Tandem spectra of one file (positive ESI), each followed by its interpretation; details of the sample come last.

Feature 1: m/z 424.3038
[279.2292, 100] C18H31O2+
[353.2466, 94] C24H33O2+ (loss of H9NO3)
[371.2561, 52] C24H35O3+ (loss of 2 H2O + NH3)
[407.2315, 43]
[148.0612, 37]
[424.3076, 32] C24H42NO5+ precursor
[355.2577, 31]
[209.1515, 26] C13H21O2+
[372.2611, 26]
[389.2684, 26] C24H37O4+ (loss of H2O + NH3)
[389.2276, 25]
[259.1700, 20]
[354.2528, 20]
[390.2688, 19]
[422.2538, 19]
[159.1172, 18] C12H15+
[335.2422, 18]
[99.0796, 17] C6H11O+
Best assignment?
The ion is C24H42NO5+. (p = 0.97). RT = 6.0 min.
Structure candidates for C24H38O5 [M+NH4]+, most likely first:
  3-alpha-7-beta-12-keto, CC(CCC(=O)O)C1CCC2C3C(O)CC4CC(O)CCC4(C)C3CC(=O)C12C, p=26%
  7-Ketodeoxycholic acid, CC(CCC(=O)O)C1CCC2C3C(=O)CC4CC(O)CCC4(C)C3CC(O)C12C, p=12%
  3-Dehydrocholic acid, CC(CCC(=O)O)C1CCC2C3C(O)CC4CC(=O)CCC4(C)C3CC(O)C12C, p=5%
  other, p=57%

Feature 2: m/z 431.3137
[413.3055, 100] C27H41O3+ (loss of H2O)
[431.3143, 94] C27H43O4+ precursor
[145.1005, 44] C11H13+
[133.1017, 22] C10H13+
[414.3063, 19]
[429.3004, 19]
[213.1629, 18] C16H21+
[121.1019, 18]
[429.2644, 16]
[355.2616, 15] C24H35O2+ (loss of C3H8O2)
[171.1129, 15]
[133.0629, 13] C9H9O+
[147.1205, 13]
[199.1465, 12] C15H19+
[119.0838, 12] C9H11+
[351.2870, 12] C22H39O3+ (loss of C5H4O)
[415.3055, 12]
[416.2779, 12]
What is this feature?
Ion formula probably C27H43O4+. (p = 0.80). RT = 6.1 min

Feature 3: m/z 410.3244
[357.2755, 100] C24H37O2+ (loss of 2 H2O + NH3)
[375.2877, 35] C24H39O3+ (loss of H2O + NH3)
[358.2790, 22]
[147.1148, 17] C11H15+
[376.2928, 17]
[355.2585, 14]
[403.2754, 13]
[185.1318, 11] C14H17+
[159.1123, 10]
[189.1641, 10] C14H21+
[201.1645, 9]
[390.2750, 8]
[261.1842, 8]
[227.1790, 7]
[211.1448, 7] C16H19+
[266.2061, 7]
[145.1012, 6] C11H13+
[410.3300, 6]
Best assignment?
The ion is C24H44NO4+. (p = 0.95). RT = 6.2 min

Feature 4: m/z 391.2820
[373.2715, 100] C24H37O3+ (loss of H2O)
[355.2617, 83] C24H35O2+ (loss of 2 H2O)
[391.2841, 48] C24H39O4+ precursor
[309.2573, 45] C23H33+ (loss of CH6O4)
[374.2755, 25]
[145.1007, 22] C11H13+
[356.2646, 18]
[337.2488, 17] C24H33O+ (loss of 3 H2O)
[310.2599, 12]
[149.1316, 9] C11H17+
[215.1791, 9] C16H23+
[319.2423, 9] C24H31+ (loss of H8O4)
[199.1461, 7] C15H19+
[133.0995, 7]
[147.1152, 6]
[159.1152, 6]
[185.1293, 6]
[338.2546, 6]
Best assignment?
Level 3: C24H38O4 | [M+H]+ | 12-Ketolithocholic acid or isomer | CC(CCC(=O)O)C1CCC2C3CCC4CC(O)CCC4(C)C3CC(=O)C12C. RT = 6.2 min

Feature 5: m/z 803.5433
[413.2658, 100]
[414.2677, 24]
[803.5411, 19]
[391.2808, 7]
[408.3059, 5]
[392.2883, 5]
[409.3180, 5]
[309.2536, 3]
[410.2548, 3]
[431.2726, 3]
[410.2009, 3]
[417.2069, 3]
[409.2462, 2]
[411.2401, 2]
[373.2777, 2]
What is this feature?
The ion is C48H76NaO8+. Likely class: Steroids and steroid derivatives. (p = 1.00). RT = 6.3 min

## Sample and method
Sample origin: Mus musculus
Mass spectrometer: maXis
Preparation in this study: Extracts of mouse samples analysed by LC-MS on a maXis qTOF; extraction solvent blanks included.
Sample: genotype: wild type; model: MUP-uPA
Title: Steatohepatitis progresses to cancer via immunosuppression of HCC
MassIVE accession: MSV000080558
